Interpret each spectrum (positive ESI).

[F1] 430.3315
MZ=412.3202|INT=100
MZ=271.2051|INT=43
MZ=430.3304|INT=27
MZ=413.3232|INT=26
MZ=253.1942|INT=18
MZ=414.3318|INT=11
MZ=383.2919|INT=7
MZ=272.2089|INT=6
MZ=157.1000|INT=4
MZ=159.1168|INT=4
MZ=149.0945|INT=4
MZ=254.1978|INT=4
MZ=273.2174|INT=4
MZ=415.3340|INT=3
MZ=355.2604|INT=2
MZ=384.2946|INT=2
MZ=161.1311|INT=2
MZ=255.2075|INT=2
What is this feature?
Likely formula C27H43NO3 ([M+H]+, ion C27H44NO3+). Eluted at 171 s.
Peak assignments: m/z 157.1000 C12H13+ | m/z 253.1942 C19H25+ (C8H19NO3 lost) | m/z 271.2051 C19H27O+ (C8H17NO2 lost) | m/z 383.2919 C26H39O2+ (CH5NO lost) | m/z 412.3202 C27H42NO2+ (H2O lost) | m/z 430.3304 C27H44NO3+ (precursor)
Ranked candidates for C27H43NO3 [M+H]+: CC1CNC2(OC3CC4C5CC=C6CC(O)CCC6(C)C5CCC4(C)C3C2C)C(O)C1, p=8% | CC1C2C(CC3C4CC=C5CC(O)CCC5(C)C4CCC32C)OC12CCC(CO)CN2, p=3% | something else, p=89%

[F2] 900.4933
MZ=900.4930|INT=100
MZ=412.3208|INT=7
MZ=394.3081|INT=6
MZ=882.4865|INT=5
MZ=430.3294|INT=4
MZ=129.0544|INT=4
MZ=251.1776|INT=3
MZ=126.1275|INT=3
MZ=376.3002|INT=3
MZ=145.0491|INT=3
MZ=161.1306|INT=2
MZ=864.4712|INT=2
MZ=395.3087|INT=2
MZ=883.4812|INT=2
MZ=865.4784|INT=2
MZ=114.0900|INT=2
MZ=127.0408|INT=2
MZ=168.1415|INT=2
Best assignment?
Likely formula C45H73NO17 ([M+H]+, ion C45H74NO17+). Class: Steroids and steroid derivatives. Eluted at 178 s.
Peak assignments: m/z 114.0900 C6H12NO+ | m/z 126.1275 C8H16N+ | m/z 129.0544 C6H9O3+ | m/z 145.0491 C6H9O4+ | m/z 251.1776 C19H23+ | m/z 376.3002 C27H38N+ | m/z 394.3081 C27H40NO+ | m/z 412.3208 C27H42NO2+ | m/z 430.3294 C27H44NO3+ | m/z 864.4712 C45H70NO15+ (2 H2O lost) | m/z 882.4865 C45H72NO16+ (H2O lost) | m/z 900.4930 C45H74NO17+ (precursor)

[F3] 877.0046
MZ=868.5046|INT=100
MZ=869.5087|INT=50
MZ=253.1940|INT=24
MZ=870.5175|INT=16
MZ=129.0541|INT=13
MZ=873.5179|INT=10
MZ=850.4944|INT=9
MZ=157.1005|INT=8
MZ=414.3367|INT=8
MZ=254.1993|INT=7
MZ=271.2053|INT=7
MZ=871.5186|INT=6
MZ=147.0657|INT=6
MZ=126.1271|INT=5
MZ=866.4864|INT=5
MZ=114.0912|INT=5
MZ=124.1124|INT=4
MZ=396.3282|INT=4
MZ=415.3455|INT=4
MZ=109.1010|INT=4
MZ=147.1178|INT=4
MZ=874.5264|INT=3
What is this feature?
Unknown. Eluted at 208 s.

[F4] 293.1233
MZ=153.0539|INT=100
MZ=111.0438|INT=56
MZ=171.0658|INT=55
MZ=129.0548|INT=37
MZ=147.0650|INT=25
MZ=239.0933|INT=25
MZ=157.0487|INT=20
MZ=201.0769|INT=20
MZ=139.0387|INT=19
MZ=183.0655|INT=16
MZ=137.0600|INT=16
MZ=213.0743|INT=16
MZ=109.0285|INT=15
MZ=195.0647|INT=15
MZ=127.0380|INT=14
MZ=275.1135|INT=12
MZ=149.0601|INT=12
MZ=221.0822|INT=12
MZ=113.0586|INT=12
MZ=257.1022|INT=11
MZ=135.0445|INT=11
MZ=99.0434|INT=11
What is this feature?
Ion formula C12H21O8+; adduct and structure open. Eluted at 209 s.
Peak assignments: m/z 99.0434 C5H7O2+ (C7H14O6 lost) | m/z 109.0285 C6H5O2+ (C6H16O6 lost) | m/z 111.0438 C6H7O2+ (C6H14O6 lost) | m/z 113.0586 C6H9O2+ (C6H12O6 lost) | m/z 127.0380 C6H7O3+ (C6H14O5 lost) | m/z 129.0548 C6H9O3+ (C6H12O5 lost) | m/z 135.0445 C8H7O2+ (C4H14O6 lost) | m/z 137.0600 C8H9O2+ (C4H12O6 lost) | m/z 139.0387 C7H7O3+ (C5H14O5 lost) | m/z 147.0650 C6H11O4+ (C6H10O4 lost) | m/z 149.0601 C9H9O2+ (C3H12O6 lost) | m/z 153.0539 C8H9O3+ (C4H12O5 lost) | m/z 157.0487 C7H9O4+ (C5H12O4 lost) | m/z 171.0658 C8H11O4+ (C4H10O4 lost) | m/z 183.0655 C9H11O4+ (C3H10O4 lost) | m/z 195.0647 C10H11O4+ (C2H10O4 lost) | m/z 201.0769 C9H13O5+ (C3H8O3 lost) | m/z 213.0743 C10H13O5+ (C2H8O3 lost) | m/z 221.0822 C12H13O4+ (H8O4 lost) | m/z 257.1022 C12H17O6+ (2 H2O lost) | m/z 275.1135 C12H19O7+ (H2O lost)

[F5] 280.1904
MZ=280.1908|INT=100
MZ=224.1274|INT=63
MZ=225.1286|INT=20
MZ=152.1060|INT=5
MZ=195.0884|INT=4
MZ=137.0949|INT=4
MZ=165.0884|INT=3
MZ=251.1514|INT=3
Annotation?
Likely formula C16H25NO3 ([M+H]+, ion C16H26NO3+). Eluted at 348 s.
Peak assignments: m/z 137.0949 C9H13O+ (C7H13NO2 lost) | m/z 152.1060 C9H14NO+ (C7H12O2 lost) | m/z 224.1274 C12H18NO3+ (C4H8 lost) | m/z 280.1908 C16H26NO3+ (precursor)

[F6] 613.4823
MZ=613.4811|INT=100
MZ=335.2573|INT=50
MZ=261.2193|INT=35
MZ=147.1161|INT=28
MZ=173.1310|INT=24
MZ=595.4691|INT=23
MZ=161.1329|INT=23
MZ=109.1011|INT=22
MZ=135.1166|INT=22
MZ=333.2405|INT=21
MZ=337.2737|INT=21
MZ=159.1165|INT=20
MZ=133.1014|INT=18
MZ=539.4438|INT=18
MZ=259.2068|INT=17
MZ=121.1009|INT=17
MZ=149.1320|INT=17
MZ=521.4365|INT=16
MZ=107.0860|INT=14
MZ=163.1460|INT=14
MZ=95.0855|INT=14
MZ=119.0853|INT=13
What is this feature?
Likely formula C39H64O5 ([M+H]+, ion C39H65O5+). Eluted at 498 s.
Peak assignments: m/z 95.0855 C7H11+ | m/z 107.0860 C8H11+ | m/z 109.1011 C8H13+ | m/z 119.0853 C9H11+ | m/z 121.1009 C9H13+ | m/z 133.1014 C10H13+ | m/z 135.1166 C10H15+ | m/z 147.1161 C11H15+ | m/z 149.1320 C11H17+ | m/z 159.1165 C12H15+ | m/z 161.1329 C12H17+ | m/z 173.1310 C13H17+ | m/z 259.2068 C18H27O+ | m/z 261.2193 C18H29O+ | m/z 333.2405 C21H33O3+ | m/z 335.2573 C21H35O3+ | m/z 337.2737 C21H37O3+ | m/z 521.4365 C36H57O2+ (C3H8O3 lost) | m/z 539.4438 C36H59O3+ (C3H6O2 lost) | m/z 595.4691 C39H63O4+ (H2O lost) | m/z 613.4811 C39H65O5+ (precursor)

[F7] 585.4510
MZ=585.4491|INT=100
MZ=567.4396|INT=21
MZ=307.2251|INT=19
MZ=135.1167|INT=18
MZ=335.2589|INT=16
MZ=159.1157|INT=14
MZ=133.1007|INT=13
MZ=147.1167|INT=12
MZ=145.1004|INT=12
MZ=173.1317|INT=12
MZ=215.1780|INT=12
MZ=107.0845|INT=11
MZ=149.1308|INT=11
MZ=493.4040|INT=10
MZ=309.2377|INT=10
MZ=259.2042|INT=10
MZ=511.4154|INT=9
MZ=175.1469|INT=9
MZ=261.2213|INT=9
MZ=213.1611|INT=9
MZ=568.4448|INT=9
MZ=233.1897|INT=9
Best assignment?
Ion formula C37H61O5+; adduct and structure open. Class: Glycerolipids. Eluted at 509 s.
Peak assignments: m/z 107.0845 C8H11+ | m/z 133.1007 C10H13+ | m/z 135.1167 C10H15+ | m/z 145.1004 C11H13+ | m/z 147.1167 C11H15+ | m/z 159.1157 C12H15+ | m/z 173.1317 C13H17+ | m/z 175.1469 C13H19+ | m/z 215.1780 C16H23+ | m/z 233.1897 C16H25O+ | m/z 259.2042 C18H27O+ | m/z 261.2213 C18H29O+ | m/z 307.2251 C19H31O3+ | m/z 335.2589 C21H35O3+ | m/z 493.4040 C34H53O2+ (C3H8O3 lost) | m/z 511.4154 C34H55O3+ (C3H6O2 lost) | m/z 567.4396 C37H59O4+ (H2O lost) | m/z 585.4491 C37H61O5+ (precursor)

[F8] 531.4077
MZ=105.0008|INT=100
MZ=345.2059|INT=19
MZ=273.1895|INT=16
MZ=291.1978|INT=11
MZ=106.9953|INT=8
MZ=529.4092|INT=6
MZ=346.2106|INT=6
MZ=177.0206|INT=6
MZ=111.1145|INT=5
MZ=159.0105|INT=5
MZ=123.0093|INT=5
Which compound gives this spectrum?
Likely formula C30H58O5S ([M+H]+, ion C30H59O5S+). Class: Carboxylic acids and derivatives. Eluted at 561 s.
Peak assignments: m/z 105.0008 C3H5O2S+ | m/z 159.0105 C6H7O3S+ | m/z 177.0206 C6H9O4S+ | m/z 273.1895 C15H29O2S+ | m/z 291.1978 C15H31O3S+
Ranked candidates for C30H58O5S [M+H]+: Didodecyl 3,3'-sulphinylbispropionate, CCCCCCCCCCCCOC(=O)CC[S+]([O-])CCC(=O)OCCCCCCCCCCCC, p=44% | CCCCCCCCCCCCOC(=O)CCSCCC(=O)OCCCCCCC(O)CCCCC, p=4% | CCCCCCCCCCCCOC(=O)CCSCC(O)C(=O)OCCCCCCCCCCCC, p=3% | CCCCCCCCCCCCOC(=O)CCSCCC(=O)OCCCCCCCCCCCCO (in silico), p=3% | something else, p=46%

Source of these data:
Source: Solanum umbelliferum
Mass spectrometer: maXis
Preparation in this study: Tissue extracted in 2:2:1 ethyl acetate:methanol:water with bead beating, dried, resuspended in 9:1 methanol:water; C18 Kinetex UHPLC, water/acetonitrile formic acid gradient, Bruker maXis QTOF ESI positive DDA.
Run details: material: leaf; method: maXis QTOF, C18, positive mode
Data set: 3D Nightshade MaXis
MassIVE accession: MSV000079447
